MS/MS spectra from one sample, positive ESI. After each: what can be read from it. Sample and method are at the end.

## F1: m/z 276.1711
84.0802	11 <C5H10N+ (C10H12N2O2 lost)>
91.0540	14 <C7H7+ (C8H15N3O2 lost)>
112.0752	5 <C6H10NO+ (C9H12N2O lost)>
113.0350	3
120.0812	14
121.0837	3
129.1017	4 <C6H13N2O+ (C9H9NO lost)>
130.0656	2
147.0921	3 <C9H11N2+ (C6H11NO2 lost)>
175.0856	7 <C10H11N2O+ (C5H11NO lost)>
176.0903	2
186.1295	5
203.0798	2
231.1495	7 <C14H19N2O+ (CH3NO lost)>
232.1524	2
259.1449	71 <C15H19N2O2+ (NH3 lost)>
260.1468	10
276.1708	100 <precursor>
Interpretation: The ion is C15H22N3O2+. Likely class: Carboxylic acids and derivatives. Estimated probability 1.00. Retention 37 s.
Possible structures for C15H21N3O2 [M+H]+ (probability): 3-(4-aminobutyl)-6-benzylpiperazine-2,5-dione, NCCCCC1NC(=O)C(Cc2ccccc2)NC1=O, p=41%; other, p=59%

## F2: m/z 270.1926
86.0960	4 <C5H12N+ (C7H12N4O2 lost)>
98.0592	5 <C5H8NO+ (C7H16N4O lost)>
110.0690	1
113.1067	1
120.0793	1
138.1276	2 <C9H16N+ (C3H8N4O2 lost)>
141.1009	4 <C7H13N2O+ (C5H11N3O lost)>
166.1219	2 <C10H16NO+ (C2H8N4O lost)>
167.1283	1
183.1496	15 <C10H19N2O+ (C2H5N3O lost)>
184.1500	2
210.1606	1
211.1444	32 <C11H19N2O2+ (CH5N3 lost)>
212.1470	4
228.1730	1
253.1677	6
254.1695	1
270.1929	100 <precursor>
Interpretation: C12H24N5O2+; most likely C12H23N5O2 as [M+H]+. No structure assigned. Likely class: Carboxylic acids and derivatives. Estimated probability 0.97. Retention 45 s.
Possible structures for C12H23N5O2 [M+H]+ (probability): cyclo(L-Leu-Arg), CC(C)CC1NC(=O)C(CCCNC(=N)N)NC1=O, p=44%; CCC(C)C1NC(=O)C(CCCNC(=N)N)NC1=O (in silico), p=7%; other, p=49%

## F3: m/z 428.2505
84.0400	3
86.0965	8 <C5H12N+>
110.0738	4
120.0803	3
130.0496	6 <C5H8NO3+>
147.0772	12 <C5H11N2O3+>
157.1318	4
158.1377	3
165.1036	2
185.1287	4 <C9H17N2O2+>
201.1251	3
227.1032	5 <C10H15N2O4+>
244.1290	100 <C10H18N3O4+ (C9H16N2O2 lost)>
245.1311	10
246.1340	2
282.1742	3
299.2009	2
428.2514	5 <precursor>
Interpretation: C19H34N5O6+; most likely C19H33N5O6 as [M+H]+. No structure assigned. Likely class: Polypeptides. Estimated probability 0.95. Retention 59 s.
Possible structures for C19H33N5O6 [M+H]+ (probability): CCC(C)C(NC(=O)C(C)N)C(=O)N1CCCC1C(=O)NC(CCC(N)=O)C(=O)O (in silico), p=14%; CC(C)CC(NC(=O)C(C)N)C(=O)N1CCCC1C(=O)NC(CCC(N)=O)C(=O)O (in silico), p=9%; other, p=77%

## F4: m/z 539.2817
86.0578	3
127.0866	25 <C6H11N2O+>
128.0884	3
129.0661	3 <C5H9N2O2+>
155.0808	26 <C7H11N2O2+>
211.1065	4 <C10H15N2O3+>
215.1404	19 <C13H17N3+•>
268.1334	6 <C17H18NO2+>
325.1476	3
385.2109	15 <C22H29N2O4+ (C2H10N4O4 lost)>
422.1873	4 <C18H26N6O6+•>
482.2627	9 <C22H36N5O7+ (C2H3NO lost)>
483.2668	3
498.5066	4
509.2213	3
521.2743	7 <C24H37N6O7+ (H2O lost)>
536.7287	3
539.2819	100 <precursor>
Interpretation: C24H39N6O8+; most likely C24H38N6O8 as [M+H]+. No structure assigned. Likely class: Polypeptides. Estimated probability 0.93. Retention 79 s.
Possible structures for C24H38N6O8 [M+H]+ (probability): CC(C)C(NC(=O)C1CCCN1C(=O)CNC(=O)C1CC(O)CN1C(=O)C1CCCN1C(=O)CN)C(=O)O (in silico), p=20%; other, p=80%

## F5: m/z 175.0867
91.0548	2
106.0559	2
114.9605	3
118.0647	100 <C8H8N+ (C2H3NO lost)>
119.0692	8
128.0531	3
130.0647	77 <C9H8N+ (CH3NO lost)>
131.0679	8
132.0654	2
140.0542	3
148.1119	7
156.0682	10 <C10H8N2+•>
157.0765	91 <C10H9N2+ (H2O lost)>
158.0598	43 <C10H8NO+ (NH3 lost)>
158.0982	4
159.0706	3
170.0734	3
175.0860	62 <precursor>
Interpretation: C10H11N2O+; most likely C10H10N2O as [M+H]+. No structure assigned. Estimated probability 0.98. Retention 44 s.
Possible structures for C10H10N2O [M+H]+ (probability): 2-amino-1-(1H-indol-3-yl)ethanone, NCC(=O)c1c[nH]c2ccccc12, p=33%; other, p=67%

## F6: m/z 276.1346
84.0431	21 <C4H6NO+ (C10H12N2O2 lost)>
84.0814	7 <C5H10N+ (C9H8N2O3 lost)>
91.0555	7
110.0709	8 <C5H8N3+ (C9H10O3 lost)>
120.0796	81
121.0860	10
129.1037	10
130.0637	7 <C9H8N+ (C5H10N2O3 lost)>
132.9663	5
136.0755	7 <C8H10NO+ (C6H8N2O2 lost)>
159.0277	5
170.0723	5
185.1030	5
186.0902	7 <C12H12NO+ (C2H6N2O2 lost)>
231.1148	42
232.1096	13
259.1072	100 <C14H15N2O3+ (NH3 lost)>
260.1125	13
Interpretation: The ion is C14H18N3O3+. Likely class: Carboxylic acids and derivatives. Estimated probability 1.00. Retention 73 s.
Possible structures for C14H17N3O3 [M+H]+ (probability): Cyclo(S-Phe-S-Gln), NC(=O)CCC1NC(=O)C(Cc2ccccc2)NC1=O, p=30%; other, p=70%

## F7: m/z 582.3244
84.0436	5 <C4H6NO+>
84.0796	13 <C5H10N+>
112.0871	2 <C5H10N3+>
129.1015	47 <C6H13N2O+>
130.1078	3
167.0825	2
195.1187	3
215.1398	15 <C10H19N2O3+>
222.1211	3
240.1062	2
240.1337	6 <C11H18N3O3+>
241.1387	4
368.1921	5 <C16H26N5O5+>
369.1943	2
465.2455	2
465.2712	2 <C23H37N4O6+ (C3H7N3O2 lost)>
565.2817	1
582.3247	100 <precursor>
Interpretation: C26H44N7O8+; most likely C26H43N7O8 as [M+H]+. No structure assigned. Likely class: Polypeptides. Estimated probability 0.94. Retention 44 s.

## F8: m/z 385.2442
84.0819	8
86.0951	25 <C5H12N+>
113.0676	4
126.0564	7
129.1018	4 <C6H13N2O+>
145.0946	4
169.1321	20 <C9H17N2O+>
170.1339	5
183.1499	34 <C10H19N2O+>
189.1224	6 <C8H17N2O3+ (C10H16N2O2 lost)>
197.1283	48 <C10H17N2O2+ (C8H16N2O3 lost)>
211.1436	18 <C11H19N2O2+ (C7H14N2O3 lost)>
286.1764	100 <C13H24N3O4+ (C5H9NO lost)>
287.1805	10
288.1862	5
310.2150	6
311.2101	5
385.2451	78 <precursor>
Interpretation: C18H33N4O5+; most likely C18H32N4O5 as [M+H]+. No structure assigned. Likely class: Polypeptides. Estimated probability 0.96. Retention 124 s.
Possible structures for C18H32N4O5 [M+H]+ (probability): CC(C)CC(NC(=O)C1CCCN1C(=O)C(N)C(C)C)C(=O)NCC(=O)O (in silico), p=15%; CCC(C)C(NC(=O)C1CCCN1C(=O)C(N)C(C)C)C(=O)NCC(=O)O (in silico), p=4%; other, p=81%

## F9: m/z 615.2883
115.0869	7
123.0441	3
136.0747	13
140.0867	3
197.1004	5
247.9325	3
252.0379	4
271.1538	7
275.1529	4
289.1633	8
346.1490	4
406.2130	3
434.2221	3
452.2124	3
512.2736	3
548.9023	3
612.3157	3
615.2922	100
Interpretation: No confident match or formula. Retention 57 s.

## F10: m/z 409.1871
115.0535	3
118.0642	8 <C8H8N+>
132.0817	3
143.0713	3
144.0806	7 <C10H10N+>
146.0599	22 <C9H8NO+>
159.0921	5 <C10H11N2+>
188.0706	100 <C11H10NO2+>
189.0737	11
205.0972	83 <C11H13N2O2+>
206.0996	7
Interpretation: The ion is C22H25N4O4+. Likely class: Indoles and derivatives. Estimated probability 0.99. Retention 52 s.

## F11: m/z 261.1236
91.0533	1 <C7H7+ (C7H10N2O3 lost)>
98.0596	4 <C5H8NO+ (C9H9NO2 lost)>
107.0488	13 <C7H7O+ (C7H10N2O2 lost)>
108.0519	1
113.0706	2 <C5H9N2O+ (C9H8O2 lost)>
119.0491	2 <C8H7O+ (C6H10N2O2 lost)>
136.0752	30 <C8H10NO+ (C6H7NO2 lost)>
137.0787	3
147.0442	2 <C9H7O2+ (C5H10N2O lost)>
153.0651	1 <C7H9N2O2+ (C7H8O lost)>
154.0739	5 <C7H10N2O2+•>
155.0814	9 <C7H11N2O2+ (C7H6O lost)>
156.0828	1
188.1069	1 <C12H14NO+ (C2H3NO2 lost)>
219.1125	1
233.1288	5 <C13H17N2O2+ (CO lost)>
261.1237	100 <precursor>
Interpretation: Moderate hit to cyclo(tyrosyl-prolyl), O=C1C(Cc2ccc(O)cc2)N=C(O)C2CCCN12; C14H16N2O3 as [M+H]+. The formula is firmer than the structure. Class: Organic acids and derivatives > Carboxylic acids and derivatives. Retention 93 s.

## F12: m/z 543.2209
83.0617	3
86.0944	3
155.0806	5 <C7H11N2O2+>
156.0674	3
197.1299	3
211.0318	3
261.1205	4
280.1008	3
283.1071	100
284.1136	13
302.1786	3
317.0816	10 <C20H13O4+>
335.0893	37
336.0981	5
345.0789	8 <C13H14N4NaO6+ (C15H18 lost)>
346.0864	3
363.0886	34
364.0856	7
Interpretation: The ion is C28H32N4NaO6+. Likely class: Carboxylic acids and derivatives. Estimated probability 0.98. Retention 95 s.

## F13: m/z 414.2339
84.0798	4 <C5H10N+>
86.0961	4
115.0870	3
129.1037	3
130.0459	5
143.1174	15 <C7H15N2O+>
147.0752	17 <C5H11N2O3+>
155.0836	2
182.0813	3
186.1020	3
197.0981	2
226.1151	3
244.1281	100 <C10H18N3O4+ (C8H14N2O2 lost)>
245.1364	15
286.1802	3
311.2099	3
329.1771	2
378.1309	2
Interpretation: C18H32N5O6+; most likely C18H31N5O6 as [M+H]+. No structure assigned. Likely class: Polypeptides. Estimated probability 0.94. Retention 67 s.
Possible structures for C18H31N5O6 [M+H]+ (probability): CCC(C)C(NC(=O)CN)C(=O)N1CCCC1C(=O)NC(CCC(N)=O)C(=O)O (in silico), p=11%; CC(C)CC(NC(=O)CN)C(=O)N1CCCC1C(=O)NC(CCC(N)=O)C(=O)O (in silico), p=5%; other, p=84%

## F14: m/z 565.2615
136.0755	23 <C8H10NO+>
145.0629	3
157.0977	8 <C7H13N2O2+>
185.0922	15 <C8H13N2O3+>
207.1160	5 <C16H15+>
224.1038	5
234.1059	8
235.1101	7 <C17H15O+>
242.1158	2
280.1047	3
313.1445	4
331.1625	100
332.1664	15
419.2010	2
494.2205	4
517.6170	2
562.2770	3
563.2834	3
Interpretation: C25H37N6O9+; most likely C25H36N6O9 as [M+H]+. No structure assigned. Likely class: Polypeptides. Estimated probability 0.97. Retention 63 s.
Possible structures for C25H36N6O9 [M+H]+ (probability): CC(N)C(=O)NC(Cc1ccc(O)cc1)C(=O)N1CCCC1C(=O)NC(CO)C(=O)NCC(=O)NC(C)C(=O)O (in silico), p=10%; CC(NC(=O)CNC(=O)C(CO)NC(=O)C1CCCN1C(=O)C(C)NC(=O)C(N)Cc1ccc(O)cc1)C(=O)O (in silico), p=3%; other, p=87%

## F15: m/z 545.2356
117.0568	5 <C8H7N+•>
125.0705	18 <C6H9N2O+>
130.0619	11
132.0818	17
147.0731	9
159.0916	30 <C10H11N2+>
170.0582	13
202.0857	6 <C12H12NO2+>
256.1472	21
257.1477	5
262.1004	10
283.1103	5 <C21H15O+>
284.1057	7 <C20H14NO+>
284.1394	29 <C16H18N3O2+>
285.1430	5
399.1700	17 <C23H21N5O2+•>
448.1841	10
545.2343	100 <precursor>
Interpretation: C25H33N6O8+; most likely C25H32N6O8 as [M+H]+. No structure assigned. Estimated probability 0.92. Retention 81 s.
Possible structures for C25H32N6O8 [M+H]+ (probability): NC(=O)CCC(NC(=O)C(CC(=O)O)NC(=O)C(Cc1c[nH]c2ccccc12)NC(=O)C1CCCN1)C(=O)O (in silico), p=21%; other, p=79%

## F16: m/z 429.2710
84.0444	4 <C4H6NO+>
86.0949	24 <C5H12N+>
127.0854	5 <C6H11N2O+>
129.1014	4
143.0826	4
171.0778	4
172.1095	4
174.0960	3
186.0910	4 <C12H12NO+>
199.1797	24 <C11H23N2O+>
203.1036	100 <C8H15N2O4+>
204.1043	10
211.1434	4 <C11H19N2O2+>
227.1787	6 <C17H23+>
228.1819	3
343.1664	4
363.7042	4
367.6825	6
Interpretation: C20H37N4O6+; most likely C20H36N4O6 as [M+H]+. No structure assigned. Likely class: Polypeptides. Estimated probability 0.93. Retention 119 s.

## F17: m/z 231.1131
130.0644	9 <C9H8N+ indolylmethyl (quinolinium)>
143.0730	16 <C10H9N+•>
144.0790	7
146.0606	3 <C9H8NO+ (C4H7NO lost)>
154.0640	6 <C11H8N+ (C2H7NO2 lost)>
156.0826	5
157.0882	7
158.0967	100 <C11H12N+ (C2H3NO2 lost)>
159.0992	11
167.0705	3
168.0809	10 <C12H10N+ (CH5NO2 lost)>
169.0894	3
185.1087	3
188.0702	26 <C11H10NO2+ (C2H5N lost)>
214.0875	36
215.0904	5
231.1136	35 <precursor>
Interpretation: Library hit: Tetrahydroharman-3-carboxylic acid; C13H14N2O2; [M+H]+; c1cccc2c3c([nH]c12)C(C)NC(C(=O)O)C3. (Alkaloids and derivatives > Harmala alkaloids). Retention 101 s.

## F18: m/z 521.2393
107.0491	7 <C7H7O+>
136.0755	23 <C8H10NO+>
137.0775	2
154.0732	5
155.0818	8 <C7H11N2O2+>
233.1281	4 <C13H17N2O2+>
261.1237	100 <C14H17N2O3+>
262.1264	11
Interpretation: The ion is C28H33N4O6+. Likely class: Carboxylic acids and derivatives. Estimated probability 1.00. Retention 92 s.

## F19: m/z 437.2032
129.1029	2
136.0755	19 <C8H10NO+>
137.0772	2
203.1026	100 <C8H15N2O4+>
204.1086	7
207.1135	14 <C11H15N2O2+>
235.1092	5
Interpretation: C20H29N4O7+; most likely C20H28N4O7 as [M+H]+. No structure assigned. Likely class: Polypeptides. Estimated probability 0.95. Retention 34 s.
Possible structures for C20H28N4O7 [M+H]+ (probability): CC(N)C(=O)NC(Cc1ccc(O)cc1)C(=O)N1CCCC1C(=O)NC(CO)C(=O)O (in silico), p=21%; other, p=79%

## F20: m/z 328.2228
84.0797	45 <C5H10N+>
86.0953	91 <C5H12N+>
104.0534	19
110.0695	14
116.0704	100 <C5H10NO2+>
120.0819	23
129.1017	37 <C6H13N2O+ (C10H17NO3 lost)>
130.0663	16
147.1135	15 <C6H15N2O2+ (C10H15NO2 lost)>
175.0897	21
183.1511	19
184.1539	11
185.1653	63 <C10H21N2O+ (C6H9NO3 lost)>
203.0917	12
213.1569	35
229.1548	14 <C11H21N2O3+ (C5H9NO lost)>
244.1657	24 <C11H22N3O3+ (C5H8O lost)>
303.0609	13
Interpretation: C16H30N3O4+; most likely C16H29N3O4 as [M+H]+. No structure assigned. Estimated probability 0.95. Retention 128 s.
Possible structures for C16H29N3O4 [M+H]+ (probability): Val-Leu-Pro, CC(C)CC(NC(=O)C(N)C(C)C)C(=O)N1CCCC1C(=O)O, p=4%; Leu-Val-Pro, CC(C)CC(N)C(=O)NC(C(=O)N1CCCC1C(=O)O)C(C)C, p=4%; Val-Ile-Pro, CCC(C)C(NC(=O)C(N)C(C)C)C(=O)N1CCCC1C(=O)O, p=3%; Ile-Val-Pro, CCC(C)C(N)C(=O)NC(C(=O)N1CCCC1C(=O)O)C(C)C, p=3%; other, p=86%

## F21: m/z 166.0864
79.0471	5
81.0336	9 <C5H5O+ (C4H7NO lost)>
84.9576	33
93.0696	5 <C7H9+ (C2H3NO2 lost)>
98.9742	5
102.9666	14
103.0575	9
104.0118	6
107.0485	10 <C7H7O+ (C2H5NO lost)>
113.0547	5
120.0804	100
138.0161	6
139.1211	18
140.0361	5
140.8858	6
144.0017	9
148.0764	6 <C9H10NO+ (H2O lost)>
166.0855	29 <precursor>
Interpretation: C9H12NO2+; most likely C9H11NO2 as [M+H]+. No structure assigned. Estimated probability 0.93. Retention 40 s.

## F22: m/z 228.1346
84.0790	4
85.0397	6 <C3H5N2O+ (C7H13NO2 lost)>
86.0956	6 <C5H12N+ (C5H6N2O3 lost)>
111.0851	3
113.1083	6
115.0514	2
125.0735	3
137.0570	2
141.1022	31 <C7H13N2O+ (C3H5NO2 lost)>
169.0977	18 <C8H13N2O2+ (C2H5NO lost)>
183.1152	4
191.0786	3
209.0965	3
211.1083	100 <C10H15N2O3+ (NH3 lost)>
212.1129	6
Interpretation: C10H18N3O3+; most likely C10H17N3O3 as [M+H]+. No structure assigned. Likely class: Carboxylic acids and derivatives. Estimated probability 0.86. Retention 41 s.
Possible structures for C10H17N3O3 [M+H]+ (probability): Cordycedipeptide A, CCC(C)C1NC(=O)C(CC(N)=O)NC1=O, p=39%; CC(C)CC1NC(=O)C(CC(N)=O)NC1=O, p=20%; other, p=41%

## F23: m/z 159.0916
94.0659	4 <C6H8N+ (C4H3N lost)>
101.0598	3
115.0547	8 <C9H7+ (CH4N2 lost)>
116.0496	3 <C8H6N+ (C2H5N lost)>
117.0569	10 <C8H7N+•>
118.0610	4
125.0027	3
130.0654	15 <C9H8N+ (CH3N lost)>
131.0649	5
132.0811	43 <C9H10N+ (HCN lost)>
132.9866	2
140.0526	3
141.0746	2
142.0642	14 <C10H8N+ (NH3 lost)>
150.0787	2
153.0645	2
153.9477	2
159.0917	100 <precursor>
Interpretation: C10H11N2+; most likely C10H10N2 as [M+H]+. No structure assigned. Estimated probability 0.92. Retention 52 s.
Possible structures for C10H10N2 [M+H]+ (probability): 1,2,3,4-tetrahydropyrrolo[2,3-b]indole, c1ccc2c3c([nH]c2c1)NCC3, p=29%; 4-(1H-pyridin-4-ylidene)-1H-pyridine, C1=CC(=C2C=CNC=C2)C=CN1, p=7%; 3-(aziridin-2-yl)-1H-indole, c1ccc2c(C3CN3)c[nH]c2c1, p=5%; 1,2,3,4-tetrahydropyrrolo[3,4-b]indole, c1ccc2c3c([nH]c2c1)CNC3, p=5%; 2-(1H-indol-3-yl)ethanimine, N=CCc1c[nH]c2ccccc12, p=4%; other, p=50%

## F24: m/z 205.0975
91.0542	8 <C7H7+ (C4H6N2O2 lost)>
103.0532	3
114.0424	7
120.0807	86
121.0840	7
131.0481	7 <C9H7O+ (C2H6N2O lost)>
132.0804	13 <C9H10N+ (C2H3NO2 lost)>
146.0600	2
148.0744	6 <C9H10NO+ (C2H3NO lost)>
160.0743	3
177.1022	24 <C10H13N2O+ (CO lost)>
178.1040	4
188.0684	5
205.0972	100 <precursor>
Interpretation: The ion is C11H13N2O2+. Likely class: Carboxylic acids and derivatives. Estimated probability 1.00. Retention 80 s.

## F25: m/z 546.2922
84.0790	9
86.0944	18
116.0713	13 <C5H10NO2+>
120.0809	8
127.0864	9 <C6H11N2O+>
136.0750	40 <C8H10NO+>
143.1175	18 <C7H15N2O+>
155.0835	8
171.1118	12 <C8H15N2O2+>
183.1476	12
233.1295	51 <C13H17N2O2+>
261.1240	65 <C14H17N2O3+>
262.1293	13
268.1632	12 <C13H22N3O3+>
286.1776	47
376.1856	100 <C19H26N3O5+ (C8H14N2O2 lost)>
377.1885	18
543.3166	8
Interpretation: C27H40N5O7+; most likely C27H39N5O7 as [M+H]+. No structure assigned. Likely class: Polypeptides. Estimated probability 0.92. Retention 145 s.

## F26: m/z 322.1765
83.0565	7
86.0966	13 <C5H12N+>
110.0716	7 <C5H8N3+>
120.0810	100
129.1012	11 <C6H13N2O+ (C10H11NO3 lost)>
136.0729	7
140.0839	8
175.1040	8
177.1049	15
185.1092	9
193.1347	8
207.1364	9 <C13H19O2+ (C3H5N3O2 lost)>
219.1459	22
223.1070	55 <C11H15N2O3+ (C5H9NO lost)>
234.1137	7
247.1383	14
270.1348	7
304.1434	12
Interpretation: C16H24N3O4+; most likely C16H23N3O4 as [M+H]+. No structure assigned. Likely class: Polypeptides. Estimated probability 0.99. Retention 73 s.
Possible structures for C16H23N3O4 [M+H]+ (probability): Val-Phe-Gly, CC(C)C(N)C(=O)NC(Cc1ccccc1)C(=O)NCC(=O)O, p=42%; Phe-Val-Gly, CC(C)C(NC(=O)C(N)Cc1ccccc1)C(=O)NCC(=O)O, p=5%; Phe-Gly-Val, CC(C)C(NC(=O)CNC(=O)C(N)Cc1ccccc1)C(=O)O, p=5%; other, p=48%

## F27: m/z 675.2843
148.0608	8
157.0973	8 <C7H13N2O2+>
158.1006	4
181.0633	4 <C13H9O+>
185.0885	6
199.0713	13
217.0841	8
227.0635	7
233.1123	4
235.0992	10
244.1362	5
245.0772	5
332.1441	100
333.1487	16
344.1477	13
425.2073	4 <C24H29N2O5+>
525.5749	5
528.2314	5
Interpretation: C27H43N6O14+; most likely C27H42N6O14 as [M+H]+. No structure assigned. Likely class: Polypeptides. Estimated probability 0.90. Retention 70 s.
Possible structures for C27H42N6O14 [M+H]+ (probability): CC(C)C(NC(=O)C(CC(=O)O)NC(=O)C(N)CCC(=O)O)C(=O)N1CCCC1C(=O)NC(CO)C(=O)NC(CCC(=O)O)C(=O)O (in silico), p=11%; CC(C)C(NC(=O)C(CCC(=O)O)NC(=O)C(N)CC(=O)O)C(=O)N1CCCC1C(=O)NC(CO)C(=O)NC(CCC(=O)O)C(=O)O (in silico), p=4%; other, p=85%

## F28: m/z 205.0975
115.0535	4 <C9H7+ (C2H6N2O2 lost)>
117.0576	3
118.0647	14 <C8H8N+ (C3H5NO2 lost)>
130.0646	3 <C9H8N+ (C2H5NO2 lost)>
132.0807	6 <C9H10N+ (C2H3NO2 lost)>
142.0648	4 <C10H8N+ (CH5NO2 lost)>
143.0725	6
144.0802	10 <C10H10N+ (CH3NO2 lost)>
146.0597	32 <C9H8NO+ (C2H5NO lost)>
147.0633	2
159.0915	8 <C10H11N2+ (CH2O2 lost)>
170.0603	5 <C11H8NO+ (H2O + NH3 lost)>
188.0710	100 <C11H10NO2+ (NH3 lost)>
189.0742	11
205.0976	6 <precursor>
Interpretation: Level 2: Tryptophan | C11H12N2O2 | [M+H]+ | NC(Cc1c[nH]c2ccccc12)C(=O)O The spectrum does not separate it from O=C(O)CNCc1c[nH]c2ccccc12. Class: Organoheterocyclic compounds / Indoles and derivatives. Retention 49 s.

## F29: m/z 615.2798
84.0492	4
84.0822	8
129.1015	17 <C6H13N2O+>
139.0876	5
181.0998	3
195.1144	5
205.1009	5
222.1250	6
240.1296	5 <C6H18N5O5+>
247.1114	41
248.1163	5
249.1104	3
268.1341	2
286.1441	5
324.1561	2
351.1627	8
369.1779	7
615.2805	100 <precursor>
Interpretation: C26H43N6O9S+; most likely C26H42N6O9S as [M+H]+. No structure assigned. Likely class: Polypeptides. Estimated probability 0.91. Retention 88 s.
Possible structures for C26H42N6O9S [M+H]+ (probability): CSCCC(NC(=O)C1CCCN1C(=O)C(CCC(=O)O)NC(=O)C(CCCCN)NC(=O)C1CCC(=O)N1)C(=O)O (in silico), p=23%; other, p=77%

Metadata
Species named by the depositors: Homo sapiens
MS platform: maXis
Study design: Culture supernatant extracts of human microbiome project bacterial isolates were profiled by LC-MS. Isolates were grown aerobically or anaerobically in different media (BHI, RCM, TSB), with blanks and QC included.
Run details: material: culture supernatant; method: C18 reverse phase, positive ESI, maXis Impact HD; strain: Clostridium clostridioforme WAL-7855; medium: reinforced clostridial medium; setting: anaerobic; extract: SPE, 100% methanol elution
Title: HMP cultures full set
MassIVE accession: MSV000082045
